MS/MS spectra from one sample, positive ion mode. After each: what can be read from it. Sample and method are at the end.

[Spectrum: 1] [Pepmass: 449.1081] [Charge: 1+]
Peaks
287.0549(100) (C15H11O6+)
141.0176(7) (C6H5O4+)
135.1164(6) (C10H15+)
335.9435(5)
ID: The ion is C21H21O11+. Class: Flavonoids. Elutes at 484 s.

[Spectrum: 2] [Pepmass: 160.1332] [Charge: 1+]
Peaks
101.0593(100) (C5H9O2+ (loss of C3H9N))
160.1331(32) (C8H18NO2+ precursor)
83.0488(24) (C5H7O+ (loss of C3H11NO))
ID: The ion is C8H18NO2+. Elutes at 109 s.
Structure candidates for C8H18NO2 [M]+, most likely first: (2-hydroxy-4-oxopentyl)-trimethylazanium, CC(=O)CC(O)C[N+](C)(C)C (0.46); not listed (0.54)

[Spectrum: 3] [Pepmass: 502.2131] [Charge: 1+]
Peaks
145.0855(100) (C7H13O3+)
115.0391(12) (C5H7O3+)
131.0704(12) (C6H11O3+)
133.0493(10) (C5H9O4+)
87.0437(10) (C4H7O2+)
97.0280(7) (C5H5O2+)
291.1895(6)
203.8135(6)
469.9971(5)
113.0598(5) (C6H9O2+)
361.2148(5)
269.8205(5)
ID: Ion C19H36NO14+, likely [M+NH4]+ of C19H32O14; structure open. Elutes at 445 s.

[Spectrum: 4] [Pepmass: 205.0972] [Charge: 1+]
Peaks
162.0549(100) (C9H8NO2+ (loss of C2H5N))
144.0443(60) (C9H6NO+ (loss of C2H7NO))
178.0498(36)
134.0599(11) (C8H8NO+ (loss of C3H5NO))
116.0494(9) (C8H6N+ (loss of C3H7NO2))
147.0635(6)
116.0164(6)
119.0492(5) (C8H7O+ (loss of C3H6N2O))
122.0598(5) (C7H8NO+ (loss of C4H5NO))
132.0447(4) (C8H6NO+ (loss of C3H7NO))
119.0688(3)
ID: The ion is C11H13N2O2+. Elutes at 125 s.

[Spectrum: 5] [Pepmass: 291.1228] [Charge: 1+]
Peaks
203.1063(100) (C13H15O2+ (loss of C3H4O3))
189.0541(29) (C11H9O3+)
245.1175(16)
175.1112(13) (C12H15O+)
161.0597(12) (C10H9O2+)
217.1217(11) (C14H17O2+ (loss of C2H2O3))
263.1252(8)
175.0755(8) (C11H11O2+)
207.0646(6) (C11H11O4+ (loss of C5H8O))
147.0434(5) (C9H7O2+)
163.0745(4) (C10H11O2+)
246.2959(4)
97.0649(3)
189.1274(3)
ID: Ion C16H19O5+, likely [M+H]+ of C16H18O5; structure open. Elutes at 499 s.
Structure candidates for C16H18O5 [M+H]+, most likely first: Oidiolactone L, CC12CCCC3(C)c4cc(=O)occ4C(O)C(OC1=O)C23 (0.17); CC=CC12C(=O)OC3(C)OC4(C)OC(=O)C(=CC1C)C4C32 (0.06); not listed (0.77)

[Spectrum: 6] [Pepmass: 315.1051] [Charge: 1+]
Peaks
315.1052(100) (C12H20NaO8+ precursor)
185.0418(13) (C6H10NaO5+)
153.0517(12) (C6H10NaO3+)
203.0519(8) (C6H12NaO6+)
114.9780(7)
266.2587(6)
98.0259(6)
ID: Ion C12H20NaO8+, likely [M+Na]+ of C12H20O8; structure open. Elutes at 267 s.

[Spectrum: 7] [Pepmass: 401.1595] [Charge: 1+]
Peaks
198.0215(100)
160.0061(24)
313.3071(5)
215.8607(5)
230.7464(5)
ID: Unknown. Elutes at 390 s.

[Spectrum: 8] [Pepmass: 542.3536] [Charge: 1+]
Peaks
380.3003(100) (C19H42NO6+)
362.2897(91) (C19H40NO5+)
344.2791(69) (C19H38NO4+)
326.2684(23)
542.3523(15) (C25H52NO11+ precursor)
524.3430(5)
308.2572(4)
ID: Ion C25H52NO11+, likely [M+H]+ of C25H51NO11; structure open. Elutes at 494 s.

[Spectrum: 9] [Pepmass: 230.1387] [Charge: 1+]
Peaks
95.0850(100) (C7H11+)
123.0799(32) (C8H11O+)
81.0330(10) (C5H5O+)
90.0546(8) (C3H8NO2+)
81.0695(8) (C6H9+)
129.1015(7)
93.0694(7) (C7H9+)
ID: The ion is C11H20NO4+. Class: Carboxylic acids and derivatives. Elutes at 393 s.

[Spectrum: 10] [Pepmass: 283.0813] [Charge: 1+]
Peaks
121.0279(100) (C7H5O2+)
139.0388(13) (C7H7O3+)
80.0647(7)
95.0488(6) (C6H7O+)
161.0956(6) (C11H13O+)
223.0992(5)
ID: The ion is C13H15O7+. Elutes at 327 s.

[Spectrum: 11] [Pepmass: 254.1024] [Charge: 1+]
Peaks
153.0543(100) (C8H9O3+)
125.0592(34) (C7H9O2+)
111.0437(16) (C6H7O2+)
148.0752(11) (C9H10NO+)
195.0650(6) (C10H11O4+ (loss of C2H5NO))
123.0440(5) (C7H7O2+)
93.0335(4) (C6H5O+)
135.0671(4)
119.0490(4)
91.0537(3)
189.9314(3)
228.2345(3)
ID: Ion C12H16NO5+, likely [M+H]+ of C12H15NO5; structure open. Elutes at 176 s.
Structure candidates for C12H15NO5 [M+H]+, most likely first: N-Acetylvanilalanine, COc1cc(CC(NC(C)=O)C(=O)O)ccc1O (0.35); 2-acetamido-3-(3-hydroxy-4-methoxyphenyl)propanoic acid, COc1ccc(CC(NC(C)=O)C(=O)O)cc1O (0.03); not listed (0.62)

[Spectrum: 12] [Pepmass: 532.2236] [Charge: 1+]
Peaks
145.0856(100) (C7H13O3+)
127.0753(11) (C7H11O2+)
131.0700(9) (C6H11O3+)
170.9129(6)
145.0495(6) (C6H9O4+)
ID: Ion C20H38NO15+, likely [M+NH4]+ of C20H34O15; structure open. Elutes at 447 s.

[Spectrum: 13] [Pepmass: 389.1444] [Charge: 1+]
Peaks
181.0490(100) (C9H9O4+)
155.0698(87) (C8H11O3+)
209.0805(39) (C11H13O4+)
227.0909(38) (C11H15O5+)
140.0463(33) (C7H8O3+•)
86.0960(14)
143.1182(8)
171.0647(6) (C8H11O4+)
123.0437(6) (C7H7O2+)
85.0279(5) (C4H5O2+)
181.0859(5) (C10H13O3+)
167.0684(4)
137.0049(3)
ID: Best formula C17H24O10 as [M+H]+; not identified further. Elutes at 422 s.

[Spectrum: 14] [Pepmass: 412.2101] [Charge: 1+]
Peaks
184.0730(100) (C5H15NO4P+)
321.1119(15)
249.0142(8)
124.9997(7) (C2H6O4P+)
306.1355(7)
297.0753(6)
272.7657(6)
ID: Ion C17H35NO8P+, likely [M+H]+ of C17H34NO8P; structure open. Class: Glycerophospholipids. Elutes at 507 s.

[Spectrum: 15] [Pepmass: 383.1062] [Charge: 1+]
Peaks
337.1005(100) (C13H18N2NaO7+ (loss of CH2O2))
383.1070(28) (C14H20N2NaO9+ precursor)
136.0750(14) (C8H10NO+)
365.0949(11) (C14H18N2NaO8+ (loss of H2O))
307.2276(7)
234.0611(6) (C8H12NO7+)
201.0916(6)
136.0600(5) (C4H10NO4+)
86.0977(5)
ID: C14H20N2NaO9+ fits the precursor and fragments; [M+Na]+ of C14H20N2O9. Structure not assigned. Elutes at 172 s.

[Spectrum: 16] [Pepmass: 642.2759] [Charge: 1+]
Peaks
209.0808(100) (C11H13O4+)
181.0859(95) (C10H13O3+)
149.0597(50) (C9H9O2+)
177.0547(22) (C10H9O3+)
193.0860(10) (C11H13O3+)
121.0647(8) (C8H9O+)
85.0284(5) (C4H5O2+)
210.0883(5)
191.0701(5) (C11H11O3+)
163.0388(4) (C9H7O3+)
127.0387(4)
153.0909(3)
145.0497(3)
ID: Ion C30H44NO14+, likely [M+NH4]+ of C30H40O14; structure open. Elutes at 462 s.

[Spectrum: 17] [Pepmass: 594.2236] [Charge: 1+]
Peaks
127.0385(100) (C6H7O3+)
145.0491(73) (C6H9O4+)
85.0280(47) (C4H5O2+)
90.0545(34)
97.0279(20) (C5H5O2+)
163.0602(12) (C6H11O5+)
464.1979(6)
100.0355(5)
ID: The ion is C21H40NO18+. Class: Organooxygen compounds. Elutes at 104 s.

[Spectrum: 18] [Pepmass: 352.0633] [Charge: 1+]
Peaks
122.0266(100) (C3H8NO2S+)
130.0494(41) (C5H8NO3+)
84.0440(37) (C4H6NO+)
153.0653(31) (C7H9N2O2+)
171.0760(30) (C7H11N2O3+)
251.0698(27) (C8H15N2O5S+)
181.0604(27) (C8H9N2O3+)
102.0004(24) (C3H4NOS+)
184.0600(20) (C8H10NO4+)
188.0383(19)
177.9984(18) (C5H8NO2S2+)
203.0481(18) (C7H11N2O3S+)
154.0495(17) (C7H8NO3+)
234.0431(16) (C8H12NO5S+)
ID: The ion is C11H18N3O6S2+. Class: Carboxylic acids and derivatives. Elutes at 107 s.

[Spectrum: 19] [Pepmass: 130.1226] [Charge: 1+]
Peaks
84.0804(100) (C5H10N+ (loss of C2H6O))
130.1223(85) (C7H16NO+ precursor)
85.0644(41) (C5H9O+ (loss of C2H7N))
84.0441(5)
ID: The ion is C7H16NO+. Elutes at 110 s.

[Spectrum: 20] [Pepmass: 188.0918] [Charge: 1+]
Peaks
84.0440(100) (C4H6NO+)
85.0280(36) (C4H5O2+)
144.0809(4)
137.0264(3)
ID: Ion C8H14NO4+, likely [M+H]+ of C8H13NO4; structure open. Elutes at 491 s.

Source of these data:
Sample origin: Sorghum bicolor
Instrument: Orbitrap Fusion
Sample metadata: material: root; strain: accession PI56; method: HSS T3 reversed-phase LC, positive ESI, Orbitrap Fusion
Data set: Sorghum Root Metabolomics
